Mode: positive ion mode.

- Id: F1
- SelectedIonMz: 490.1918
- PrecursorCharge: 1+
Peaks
85.028[125] C4H5O2+
120.081[225] C8H10N+
127.039[199] C6H7O3+
145.051[345]
163.040[197] C9H7O3+
163.059[118] C6H11O5+
166.085[136] C9H12NO2+
178.088[132] C10H12NO2+
244.096[243] C14H14NO3+
246.112[162] C14H16NO3+
247.116[118] C11H19O6+
264.125[727] C14H18NO4+
292.118[962] C15H18NO5+
293.120[234]
310.128[1000] C15H20NO6+
311.073[695] C14H15O8+
311.132[240]
406.149[171] C20H24NO8+
436.161[192] C21H26NO9+
454.173[449] C21H28NO10+
472.185[245] C21H30NO11+
488.210[152]
Ion C21H32NO12+, likely [M+H]+ of C21H31NO12; structure open. tR 0.6 min.
Possible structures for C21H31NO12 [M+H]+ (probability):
- O=C(O)C(Cc1ccccc1)NCC1(O)OCC(O)C(OC2OC(CO)C(O)C(O)C2O)C1O: 40%
- O=C(O)C(Cc1ccccc1)NCC1(O)OC(CO)C(OC2OC(CO)C(O)C(O)C2O)C1O (in silico): 3%
- other: 57%

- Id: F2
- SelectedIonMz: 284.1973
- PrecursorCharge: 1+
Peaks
81.045[296] C4H5N2+
95.061[167] C5H7N2+
97.102[20]
105.070[118] C8H9+
107.061[288] C6H7N2+
108.064[31]
124.087[788] C6H10N3+
125.071[757] C6H9N2O+
126.074[48]
142.098[749] C6H12N3O+
143.102[53]
248.128[41]
248.176[117] C14H22N3O+
266.144[80]
266.186[1000] C14H24N3O2+
267.190[143]
284.197[153] C14H26N3O3+ precursor
Ion C14H26N3O3+, likely [M+H]+ of C14H25N3O3; structure open. tR 0.9 min.
Possible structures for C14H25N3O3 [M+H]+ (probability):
- CCCCCC(O)CC(=O)NC(CO)Cc1cnc[nH]1 (in silico): 7%
- CCC(O)CCCCC(=O)NC(CO)Cc1cnc[nH]1 (in silico): 3%
- O=C(CCCCCCCO)NC(CO)Cc1cnc[nH]1 (in silico): 3%
- other: 87%

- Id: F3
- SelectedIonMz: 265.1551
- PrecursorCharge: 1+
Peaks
87.043[27]
117.034[309] C8H5O+
118.040[33]
134.038[47]
135.041[26]
136.076[22]
145.029[953] C9H5O2+
146.033[78]
149.060[217] C9H9O2+
150.062[33]
160.075[20]
163.038[68] C9H7O3+ caffeoyl acylium
166.088[134] C9H12NO2+
177.055[1000] C10H9O3+ feruloyl acylium
178.059[108]
207.065[42]
Best structure, with high confidence: Feruloylputrescine, COc1cc(C=CC(=O)NCCCCN)ccc1O (C14H20N2O3, [M+H]+). tR 1.1 min.
Possible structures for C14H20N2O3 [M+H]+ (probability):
- Feruloylputrescine, COc1cc(C=CC(=O)NCCCCN)ccc1O: 96%
- other: 4%

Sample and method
Source given for the study: food metagenome
Acquired on: maXis
Extract: ethanol
Material: food and beverage
Method: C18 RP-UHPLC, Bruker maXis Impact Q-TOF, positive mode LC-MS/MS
Data set: Global Foodomics dataset 3500
